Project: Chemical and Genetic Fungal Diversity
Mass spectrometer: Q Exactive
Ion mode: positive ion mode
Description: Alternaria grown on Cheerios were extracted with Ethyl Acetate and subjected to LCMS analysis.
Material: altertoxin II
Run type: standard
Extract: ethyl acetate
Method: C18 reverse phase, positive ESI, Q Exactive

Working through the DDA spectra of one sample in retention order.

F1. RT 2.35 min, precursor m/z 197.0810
153.091 ... 999 <C9H13O2+ (loss of CO2)>, 197.081 ... 591 <C10H13O4+ precursor>, 181.086 ... 512, 125.023 ... 485 <C6H5O3+ (loss of C4H8O)>, 142.050 ... 441, 137.060 ... 424 <C8H9O2+ (loss of C2H4O2)>, 139.039 ... 353 <C7H7O3+ (loss of C3H6O)>, 125.060 ... 317 <C7H9O2+ (loss of C3H4O2)>, 180.102 ... 298, 139.075 ... 254 <C8H11O2+ (loss of C2H2O2)>, 109.065 ... 167 <C7H9O+ (loss of C3H4O3)>, 97.028 ... 158 <C5H5O2+>, 115.039 ... 155 <C5H7O3+ (loss of C5H6O)>, 81.070 ... 139 <C6H9+>, 111.080 ... 138 <C7H11O+ (loss of C3H2O3)>, 156.102 ... 110, 100.039 ... 90, 171.101 ... 89
Ion formula C10H13O4+; adduct and structure open. Confidence 0.99.

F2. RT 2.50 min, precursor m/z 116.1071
116.107 ... 999 <C6H14NO+ precursor>, 57.070 ... 285 <C4H9+ (loss of C2H5NO)>, 70.065 ... 145 <C4H8N+ (loss of C2H6O)>, 98.097 ... 99 <C6H12N+ (loss of H2O)>, 69.070 ... 69 <C5H9+ (loss of CH5NO)>, 69.034 ... 46, 88.076 ... 38 <C4H10NO+ (loss of C2H4)>, 72.081 ... 37 <C4H10N+ (loss of C2H4O)>, 100.112 ... 35, 71.049 ... 34 <C4H7O+ (loss of C2H7N)>, 98.060 ... 30, 99.044 ... 30, 56.965 ... 29, 55.055 ... 21 <C4H7+ (loss of C2H7NO)>, 58.065 ... 21 <C3H8N+ (loss of C3H6O)>, 74.060 ... 20 <C3H8NO+ (loss of C3H6)>, 72.044 ... 19 <C3H6NO+ (loss of C3H8)>, 70.073 ... 19
Ion formula C6H14NO+; adduct and structure open. Confidence 1.00.

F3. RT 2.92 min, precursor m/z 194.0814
137.060 ... 999 <C8H9O2+ (loss of C2H3NO)>, 178.086 ... 589, 109.065 ... 398 <C7H9O+ (loss of C3H3NO2)>, 81.070 ... 372 <C6H9+>, 113.964 ... 361, 131.974 ... 197, 150.091 ... 164 <C9H12NO+ (loss of CO2)>, 151.075 ... 143 <C9H11O2+ (loss of HNCO)>, 133.065 ... 129 <C9H9O+ (loss of CH3NO2)>, 179.070 ... 110, 97.028 ... 95 <C5H5O2+ (loss of C5H7NO)>, 95.049 ... 89 <C6H7O+ (loss of C4H5NO2)>, 122.096 ... 86 <C8H12N+ (loss of C2O3)>, 105.070 ... 82 <C8H9+ (loss of C2H3NO3)>, 112.076 ... 80 <C6H10NO+ (loss of C4H2O2)>, 123.044 ... 80 <C7H7O2+ (loss of C3H5NO)>, 140.034 ... 70 <C6H6NO3+ (loss of C4H6)>, 136.039 ... 62 <C7H6NO2+ (loss of C3H6O)>
Ion formula C10H12NO3+; adduct and structure open. Confidence 0.96.

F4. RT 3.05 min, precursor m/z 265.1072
265.107 ... 999 <C14H17O5+ precursor>, 168.078 ... 958 <C9H12O3+•>, 203.107 ... 344 <C13H15O2+ (loss of CH2O3)>, 139.039 ... 342 <C7H7O3+>, 95.086 ... 132 <C7H11+>, 247.097 ... 128 <C14H15O4+ (loss of H2O)>, 81.070 ... 114 <C6H9+>, 247.242 ... 97, 219.065 ... 93 <C12H11O4+ (loss of C2H6O)>, 109.101 ... 89 <C8H13+>, 83.049 ... 86 <C5H7O+>, 69.070 ... 82 <C5H9+>, 97.101 ... 75 <C7H13+>, 139.075 ... 70 <C8H11O2+>, 135.117 ... 67 <C10H15+>, 167.071 ... 67 <C9H11O3+ (loss of C5H6O2)>, 83.086 ... 65 <C6H11+>, 121.101 ... 63 <C9H13+>
Ion formula C14H17O5+; adduct and structure open. Confidence 1.00.

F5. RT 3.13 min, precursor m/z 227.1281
167.070 ... 999 <C9H11O3+ (loss of C3H8O)>, 209.117 ... 883 <C12H17O3+ (loss of H2O)>, 163.940 ... 616, 181.951 ... 514, 227.126 ... 478 <C12H19O4+ precursor>, 90.977 ... 388, 186.956 ... 312, 146.961 ... 242, 128.951 ... 211, 167.107 ... 210 <C10H15O2+ (loss of C2H4O2)>, 100.112 ... 164, 163.112 ... 163 <C11H15O+ (loss of CH2O2 + H2O)>, 139.075 ... 153 <C8H11O2+ (loss of C4H8O2)>, 183.065 ... 149 <C9H11O4+ (loss of C3H8)>, 139.039 ... 146 <C7H7O3+ (loss of C5H12O)>, 95.086 ... 126 <C7H11+>, 105.935 ... 116, 149.096 ... 112 <C10H13O+ (loss of C2H6O3)>
Likely formula C12H18O4 ([M+H]+, ion C12H19O4+). Confidence 0.98.

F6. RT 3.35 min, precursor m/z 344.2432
102.091 ... 999 <C5H12NO+>, 344.243 ... 666 <C18H34NO5+ precursor>, 123.117 ... 167 <C9H15+>, 62.060 ... 52 <C2H8NO+>, 244.154 ... 49 <C12H22NO4+>, 101.023 ... 45 <C4H5O3+>, 81.070 ... 45 <C6H9+>
Likely formula C18H33NO5 ([M+H]+, ion C18H34NO5+). Likely class: Fatty Acyls. Confidence 0.98.
Structure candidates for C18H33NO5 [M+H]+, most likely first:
7% CCCOC(=O)CCC(=O)OC1CC(C)(C)N(CCO)C(C)(C)C1 (in silico)
4% CC(C)OC(=O)CCC(=O)OC1CC(C)(C)N(CCO)C(C)(C)C1 (in silico)
89% none of these

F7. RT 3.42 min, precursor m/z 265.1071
265.107 ... 999 <C14H17O5+ precursor>, 168.078 ... 904 <C9H12O3+•>, 203.107 ... 344 <C13H15O2+ (loss of CH2O3)>, 139.039 ... 341 <C7H7O3+>, 247.096 ... 122 <C14H15O4+ (loss of H2O)>, 95.086 ... 115 <C7H11+>, 109.101 ... 96 <C8H13+>, 83.049 ... 93 <C5H7O+>, 81.070 ... 78 <C6H9+>, 69.070 ... 78 <C5H9+>, 139.075 ... 75 <C8H11O2+>, 83.086 ... 74 <C6H11+>, 219.065 ... 71 <C12H11O4+ (loss of C2H6O)>, 167.070 ... 70 <C9H11O3+ (loss of C5H6O2)>, 99.044 ... 65 <C5H7O2+>, 67.054 ... 65 <C5H7+>, 97.101 ... 61 <C7H13+>, 121.101 ... 58 <C9H13+>
Ion formula C14H17O5+; adduct and structure open. Confidence 1.00.

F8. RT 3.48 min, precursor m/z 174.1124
86.096 ... 999 <C5H12N+ (loss of C3H4O3)>, 109.101 ... 659, 67.054 ... 463 <C5H7+>, 128.107 ... 462 <C7H14NO+ (loss of CH2O2)>, 132.102 ... 253 <C6H14NO2+ (loss of C2H2O)>, 134.071 ... 252, 83.086 ... 238 <C6H11+ (loss of C2H5NO3)>, 57.070 ... 235 <C4H9+>, 58.065 ... 192 <C3H8N+>, 150.014 ... 181, 91.054 ... 174 <C7H7+ (loss of CH9NO3)>, 110.105 ... 165, 156.139 ... 159, 119.086 ... 159, 87.044 ... 154 <C4H7O2+ (loss of C4H9NO)>, 81.070 ... 153 <C6H9+ (loss of C2H7NO3)>, 151.018 ... 153, 137.060 ... 152
Likely formula C8H15NO3 ([M+H]+, ion C8H16NO3+). Likely class: Carboxylic acids and derivatives. Confidence 0.97.
Structure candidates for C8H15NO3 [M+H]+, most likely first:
40% N-acetyl-l-leucine, CC(=O)NC(CC(C)C)C(=O)O
5% N-Acetyl-allo-isoleucine, CCC(C)C(NC(C)=O)C(=O)O
5% N-acetyl-d-norleucine, CCCCC(NC(C)=O)C(=O)O
50% none of these

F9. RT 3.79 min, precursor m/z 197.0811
153.091 ... 999 <C9H13O2+ (loss of CO2)>, 197.081 ... 624 <C10H13O4+ precursor>, 181.086 ... 508, 125.023 ... 506 <C6H5O3+ (loss of C4H8O)>, 142.050 ... 441, 137.060 ... 441 <C8H9O2+ (loss of C2H4O2)>, 139.039 ... 352 <C7H7O3+ (loss of C3H6O)>, 125.060 ... 320 <C7H9O2+ (loss of C3H4O2)>, 180.102 ... 298, 139.075 ... 251 <C8H11O2+ (loss of C2H2O2)>, 109.065 ... 184 <C7H9O+ (loss of C3H4O3)>, 81.070 ... 162 <C6H9+>, 115.039 ... 149 <C5H7O3+ (loss of C5H6O)>, 111.080 ... 145 <C7H11O+ (loss of C3H2O3)>, 97.028 ... 133 <C5H5O2+>, 156.102 ... 116, 100.039 ... 95, 171.101 ... 87
Ion formula C10H13O4+; adduct and structure open. Confidence 0.99.

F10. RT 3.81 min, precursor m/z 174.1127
86.096 ... 999 <C5H12N+ (loss of C3H4O3)>, 109.101 ... 568, 128.107 ... 551 <C7H14NO+ (loss of CH2O2)>, 67.054 ... 384 <C5H7+>, 132.102 ... 330 <C6H14NO2+ (loss of C2H2O)>, 58.065 ... 241 <C3H8N+>, 150.014 ... 237, 57.070 ... 201 <C4H9+>, 81.070 ... 197 <C6H9+ (loss of C2H7NO3)>, 134.071 ... 192, 83.086 ... 179 <C6H11+ (loss of C2H5NO3)>, 85.065 ... 177 <C5H9O+ (loss of C3H7NO2)>, 119.086 ... 172, 156.138 ... 170, 91.054 ... 154 <C7H7+ (loss of CH9NO3)>, 111.080 ... 151 <C7H11O+ (loss of CH5NO2)>, 88.021 ... 142, 137.060 ... 142
Likely formula C8H15NO3 ([M+H]+, ion C8H16NO3+). Likely class: Carboxylic acids and derivatives. Confidence 0.97.
Structure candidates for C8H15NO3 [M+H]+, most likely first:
40% N-acetyl-l-leucine, CC(=O)NC(CC(C)C)C(=O)O
5% N-Acetyl-allo-isoleucine, CCC(C)C(NC(C)=O)C(=O)O
5% N-acetyl-d-norleucine, CCCCC(NC(C)=O)C(=O)O
50% none of these

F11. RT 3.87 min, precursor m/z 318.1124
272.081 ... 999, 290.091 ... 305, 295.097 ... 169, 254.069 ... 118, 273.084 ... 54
Not annotated.

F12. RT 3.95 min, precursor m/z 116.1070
116.107 ... 999 <C6H14NO+ precursor>, 57.070 ... 293 <C4H9+ (loss of C2H5NO)>, 70.065 ... 175 <C4H8N+ (loss of C2H6O)>, 98.096 ... 146 <C6H12N+ (loss of H2O)>, 72.081 ... 75 <C4H10N+ (loss of C2H4O)>, 69.070 ... 42 <C5H9+ (loss of CH5NO)>, 88.076 ... 33 <C4H10NO+ (loss of C2H4)>, 100.112 ... 28, 69.034 ... 27, 98.060 ... 26, 99.044 ... 24, 87.068 ... 22, 55.054 ... 22 <C4H7+ (loss of C2H7NO)>, 71.049 ... 19 <C4H7O+ (loss of C2H7N)>, 59.061 ... 19, 56.050 ... 17 <C3H6N+ (loss of C3H8O)>, 71.060 ... 17, 58.065 ... 16 <C3H8N+ (loss of C3H6O)>
Ion formula C6H14NO+; adduct and structure open. Confidence 1.00.

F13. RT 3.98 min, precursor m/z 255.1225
227.128 ... 999 <C12H19O4+ (loss of CO)>, 171.065 ... 280 <C8H11O4+ (loss of C5H8O)>, 255.122 ... 249 <C13H19O5+ precursor>, 57.070 ... 189 <C4H9+>, 153.054 ... 112 <C8H9O3+>, 81.070 ... 76 <C6H9+>, 228.131 ... 71, 199.060 ... 62 <C9H11O5+ (loss of C4H8)>, 139.039 ... 60 <C7H7O3+>, 214.109 ... 59, 95.086 ... 53 <C7H11+>, 83.086 ... 53 <C6H11+>, 69.070 ... 52 <C5H9+>, 71.086 ... 52 <C5H11+>, 121.101 ... 45 <C9H13+>, 107.086 ... 41 <C8H11+>, 97.101 ... 41 <C7H13+>
Best ion formula, uncertain: C13H19O5+. Confidence 0.78.

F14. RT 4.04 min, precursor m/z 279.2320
81.070 ... 999 <C6H9+>, 95.086 ... 979 <C7H11+>, 67.054 ... 766 <C5H7+>, 149.023 ... 562, 109.101 ... 506 <C8H13+>, 279.231 ... 485 <C18H31O2+ precursor>, 123.117 ... 297 <C9H15+>, 217.086 ... 297, 261.076 ... 264, 219.066 ... 258, 243.065 ... 247, 93.070 ... 177 <C7H9+>, 71.086 ... 168 <C5H11+>, 107.086 ... 164 <C8H11+>, 205.086 ... 156, 147.117 ... 153 <C11H15+>, 121.101 ... 150 <C9H13+>, 69.070 ... 148 <C5H9+>
Ion formula C18H31O2+; adduct and structure open. Confidence 1.00.

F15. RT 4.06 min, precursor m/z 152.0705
110.060 ... 999 <C6H8NO+ (loss of C2H2O)>, 152.070 ... 215 <C8H10NO2+ precursor>, 107.049 ... 163 <C7H7O+ (loss of CH3NO)>, 79.054 ... 147 <C6H7+ (loss of C2H3NO2)>, 88.023 ... 136, 88.004 ... 130, 135.080 ... 115, 111.080 ... 112, 107.086 ... 94, 93.070 ... 88 <C7H9+ (loss of CHNO2)>, 111.020 ... 86, 111.044 ... 78 <C6H7O2+ (loss of C2H3N)>, 135.044 ... 72 <C8H7O2+ (loss of NH3)>, 83.049 ... 72 <C5H7O+ (loss of C3H3NO)>, 97.028 ... 70 <C5H5O2+ (loss of C3H5N)>, 125.096 ... 68, 87.004 ... 66, 97.010 ... 60
Ion formula C8H10NO2+; adduct and structure open. Confidence 1.00.
Structure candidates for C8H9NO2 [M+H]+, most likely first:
22% Acetaminophen, CC(=O)Nc1ccc(O)cc1
4% 3-Acetamidophenol, CC(=O)Nc1cccc(O)c1
4% 4-(furan-3-yl)pyrrolidin-2-one, O=C1CC(c2ccoc2)CN1
70% none of these

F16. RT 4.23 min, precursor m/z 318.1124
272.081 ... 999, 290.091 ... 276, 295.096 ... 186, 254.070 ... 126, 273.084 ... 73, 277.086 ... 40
No confident match or formula.

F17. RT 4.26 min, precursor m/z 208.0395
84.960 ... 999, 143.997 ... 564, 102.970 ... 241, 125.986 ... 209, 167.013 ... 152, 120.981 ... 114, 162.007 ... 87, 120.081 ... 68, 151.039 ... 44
Unknown.

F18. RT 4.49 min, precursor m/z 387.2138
387.214 ... 999 <C21H32NaO5+ precursor>, 247.167 ... 939 <C14H24NaO2+>, 248.170 ... 80
Likely formula C21H32O5 ([M+Na]+, ion C21H32NaO5+). Confidence 0.98.
Structure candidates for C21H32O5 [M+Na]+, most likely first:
22% Talarolutin B, CC1CC(=O)C2=C(O1)OC1(C)CCC3C(C)(C)C(O)CC(O)C3(C)C1C2
11% Tricycloalternarene 6a, CC(CCC(O)C(C)(C)O)C1=CCC2(C)OC3=C(CC12)C(=O)CCC3O
11% Tricycloalternarene E, CC(CO)CCCC(C)C1=CCC2(C)OC3=C(CC12O)C(=O)C(O)CC3
8% Tricycloalternarene 6b, CC(CCC(O)C(C)(C)O)C1=CCC2(C)OC3=C(CC12)C(=O)C(O)CC3
48% none of these

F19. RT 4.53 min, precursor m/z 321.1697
321.170 ... 999 <C18H25O5+ precursor>, 303.159 ... 611 <C18H23O4+ (loss of H2O)>, 285.148 ... 573 <C18H21O3+ (loss of 2 H2O)>, 163.112 ... 549 <C11H15O+>, 257.081 ... 423, 267.138 ... 399 <C18H19O2+ (loss of 3 H2O)>, 181.122 ... 317 <C11H17O2+>, 123.044 ... 297 <C7H7O2+>, 121.101 ... 275 <C9H13+>, 257.154 ... 205 <C17H21O2+ (loss of CH2O2 + H2O)>, 231.065 ... 194, 145.101 ... 186 <C11H13+>, 95.049 ... 160 <C6H7O+>, 239.072 ... 159, 239.143 ... 145 <C17H19O+ (loss of CH6O4)>, 161.096 ... 143 <C11H13O+>, 179.107 ... 121 <C11H15O2+>, 175.112 ... 120 <C12H15O+>
Likely formula C18H24O5 ([M+H]+, ion C18H25O5+). Confidence 0.94.
Structure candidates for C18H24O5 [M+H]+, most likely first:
4% CC12CCC3C(CCC4(O)C(O)C(=O)C=CC34O)C1CCC2=O
3% Tricycloalternarene L, CC(CCC(=O)O)C1=CCC2(C)OC3=C(CC12)C(=O)CCC3O
3% Tricycloalternarene a, CC(CCC(=O)O)C1=CCC2(C)OC3=C(CC12)C(=O)C(O)CC3
90% none of these

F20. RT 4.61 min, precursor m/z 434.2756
135.081 ... 999 <C9H11O+>, 89.060 ... 889 <C4H9O2+>, 133.086 ... 454 <C6H13O3+>, 179.107 ... 440 <C11H15O2+>, 393.300 ... 319, 223.133 ... 132 <C13H19O3+>, 177.113 ... 102 <C8H17O4+>, 107.085 ... 85 <C8H11+>, 360.036 ... 82, 63.005 ... 80, 417.248 ... 80 <C21H37O8+ (loss of NH3)>, 55.998 ... 73, 297.828 ... 68, 252.256 ... 67, 155.070 ... 67 <C8H11O3+>, 111.114 ... 66, 131.024 ... 63, 194.106 ... 63
Likely formula C21H36O8 ([M+NH4]+, ion C21H40NO8+). Confidence 0.91.

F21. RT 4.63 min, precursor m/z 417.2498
134.097 ... 999 <C9H12N+>, 143.082 ... 515 <C6H11N2O2+>, 58.065 ... 342 <C3H8N+>, 304.166 ... 229 <C16H22N3O3+>, 115.087 ... 180 <C5H11N2O+>, 238.155 ... 154 <C12H20N3O2+>, 219.113 ... 137 <C12H15N2O2+>, 417.253 ... 103 <C22H33N4O4+ precursor>, 329.186 ... 55 <C19H25N2O3+ (loss of C3H8N2O)>, 135.100 ... 50, 210.160 ... 50 <C11H20N3O+>, 313.173 ... 48, 171.149 ... 43 <C9H19N2O+>
Likely formula C22H32N4O4 ([M+H]+, ion C22H33N4O4+). Likely class: Carboxylic acids and derivatives. Confidence 1.00.
Structure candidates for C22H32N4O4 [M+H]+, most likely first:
14% CC(C)CC1N=C(O)C(C)N(C)C(=O)CN=C(O)C(Cc2ccccc2)N(C)C1=O
3% CC(C)CC1NC(=O)C(Cc2ccccc2)N(C)C(=O)CNC(=O)C(C)N(C)C1=O (in silico)
83% none of these

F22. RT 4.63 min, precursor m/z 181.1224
181.122 ... 999 <C11H17O2+ precursor>, 135.117 ... 162 <C10H15+ (loss of CH2O2)>, 163.112 ... 135 <C11H15O+ (loss of H2O)>, 121.065 ... 111 <C8H9O+ (loss of C3H8O)>, 120.044 ... 100, 107.086 ... 96 <C8H11+ (loss of C3H6O2)>, 135.081 ... 92 <C9H11O+ (loss of C2H6O)>, 56.965 ... 89, 57.070 ... 85 <C4H9+>, 163.075 ... 82, 93.070 ... 66 <C7H9+ (loss of C4H8O2)>, 121.101 ... 62 <C9H13+ (loss of C2H4O2)>, 139.075 ... 57 <C8H11O2+ (loss of C3H6)>, 157.057 ... 52, 95.086 ... 52 <C7H11+ (loss of C4H6O2)>, 97.028 ... 42 <C5H5O2+ (loss of C6H12)>, 95.049 ... 38 <C6H7O+ (loss of C5H10O)>, 164.070 ... 33
Ion formula C11H17O2+; adduct and structure open. Confidence 1.00.

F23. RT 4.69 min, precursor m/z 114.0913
114.091 ... 999 <C6H12NO+ precursor>, 69.034 ... 114 <C4H5O+ (loss of C2H7N)>, 69.070 ... 54 <C5H9+ (loss of CH3NO)>, 96.081 ... 53 <C6H10N+ (loss of H2O)>, 79.054 ... 47 <C6H7+ (loss of H2O + NH3)>, 72.081 ... 31 <C4H10N+ (loss of C2H2O)>, 97.065 ... 21 <C6H9O+ (loss of NH3)>, 68.050 ... 18 <C4H6N+ (loss of C2H6O)>, 70.037 ... 16, 70.065 ... 14 <C4H8N+ (loss of C2H4O)>, 67.054 ... 8 <C5H7+ (loss of CH5NO)>, 55.055 ... 8 <C4H7+ (loss of C2H5NO)>, 70.029 ... 8 <C3H4NO+ (loss of C3H8)>, 86.060 ... 8 <C4H8NO+ (loss of C2H4)>, 72.937 ... 6, 97.028 ... 6, 96.008 ... 6, 71.086 ... 5 <C5H11+ (loss of HNCO)>
Ion formula C6H12NO+; adduct and structure open. Confidence 1.00.

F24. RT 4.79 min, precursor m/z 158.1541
158.154 ... 999 <C9H20NO+ precursor>, 102.091 ... 284 <C5H12NO+ (loss of C4H8)>, 57.070 ... 57 <C4H9+>, 97.065 ... 19, 112.076 ... 14, 95.086 ... 14 <C7H11+ (loss of C2H9NO)>, 116.107 ... 12 <C6H14NO+ (loss of C3H6)>
Likely formula C9H19NO ([M+H]+, ion C9H20NO+). Confidence 0.95.

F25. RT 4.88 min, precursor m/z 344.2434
102.091 ... 999 <C5H12NO+>, 344.244 ... 584 <C18H34NO5+ precursor>, 95.049 ... 446 <C6H7O+>, 109.101 ... 332 <C8H13+>, 123.044 ... 290 <C7H7O2+>, 123.117 ... 210 <C9H15+>, 244.155 ... 192 <C12H22NO4+>, 155.070 ... 186 <C8H11O3+>, 81.070 ... 185 <C6H9+>, 121.101 ... 105 <C9H13+>, 107.086 ... 92 <C8H11+>, 95.086 ... 90 <C7H11+>, 191.179 ... 85 <C14H23+>, 189.164 ... 82 <C14H21+>, 135.117 ... 80 <C10H15+>, 93.070 ... 77 <C7H9+>, 130.087 ... 76 <C6H12NO2+>, 141.055 ... 70 <C7H9O3+>
Best ion formula, uncertain: C18H34NO5+. Confidence 0.61.

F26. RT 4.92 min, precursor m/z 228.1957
95.086 ... 999 <C7H11+>, 109.101 ... 798 <C8H13+>, 175.148 ... 733 <C13H19+ (loss of 2 H2O + NH3)>, 83.086 ... 540 <C6H11+>, 81.070 ... 492 <C6H9+>, 163.940 ... 455, 97.101 ... 372 <C7H13+>, 193.159 ... 356 <C13H21O+ (loss of H2O + NH3)>, 181.951 ... 334, 67.054 ... 330 <C5H7+>, 186.956 ... 297, 69.070 ... 293 <C5H9+>, 133.101 ... 242 <C10H13+ (loss of C3H13NO2)>, 100.112 ... 201 <C6H14N+>, 147.117 ... 188 <C11H15+ (loss of C2H11NO2)>, 55.055 ... 179 <C4H7+>, 119.086 ... 172 <C9H11+>, 146.961 ... 164
Ion formula C13H26NO2+; adduct and structure open. Confidence 1.00.

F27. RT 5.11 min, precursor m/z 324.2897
62.060 ... 999 <C2H8NO+>, 81.070 ... 202 <C6H9+>, 95.086 ... 147 <C7H11+>, 324.290 ... 124 <C20H38NO2+ precursor>, 67.054 ... 113 <C5H7+>, 69.070 ... 106 <C5H9+>, 83.086 ... 96 <C6H11+>, 57.070 ... 90 <C4H9+>, 284.295 ... 76, 109.101 ... 74 <C8H13+>, 107.086 ... 59 <C8H11+>, 71.086 ... 56 <C5H11+>
[M+H]+ of NAE 18:2, C20H37NO2. Confidence 0.96.

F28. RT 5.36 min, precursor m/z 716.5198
306.279 ... 999 <C20H36NO+>, 575.502 ... 195 <C37H67O4+>, 95.086 ... 139 <C7H11+>, 313.272 ... 127, 81.070 ... 120 <C6H9+>, 57.070 ... 82 <C4H9+>, 282.280 ... 68 <C18H36NO+>, 307.282 ... 67, 67.054 ... 56 <C5H7+>, 69.070 ... 45 <C5H9+>, 83.086 ... 43 <C6H11+>, 380.951 ... 40
[M+H]+ of PE 34:2, C39H74NO8P. Confidence 0.90.

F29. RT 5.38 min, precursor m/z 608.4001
194.118 ... 999 <C11H16NO2+>, 453.307 ... 583 <C23H41N4O5+>, 481.304 ... 475 <C26H43NO7+•>, 157.097 ... 400 <C7H13N2O2+>, 114.055 ... 254 <C5H8NO2+>, 58.065 ... 138 <C3H8N+>, 608.398 ... 129 <C31H54N5O7+ precursor>, 175.108 ... 105 <C7H15N2O3+>, 100.112 ... 96 <C6H14N+>, 340.220 ... 89, 212.129 ... 76, 523.531 ... 74, 590.425 ... 64, 86.060 ... 62 <C4H8NO+>, 271.167 ... 62, 225.121 ... 56, 88.975 ... 50
Likely formula C31H53N5O7 ([M+H]+, ion C31H54N5O7+). Likely class: Peptidomimetics. Confidence 0.97.
Structure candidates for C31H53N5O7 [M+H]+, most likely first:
7% CCC(C)C1NC(=O)C2CCCN2C(=O)C(C(C)CC)OC(=O)CCNC(=O)C(C)N(C)C(=O)C(C(C)CC)N(C)C1=O
6% CCC(C)C1N=C(O)C2CCCN2C(=O)C(CC(C)C)OC(=O)CCN=C(O)C(C)N(C)C(=O)C(C(C)CC)N(C)C1=O
87% none of these
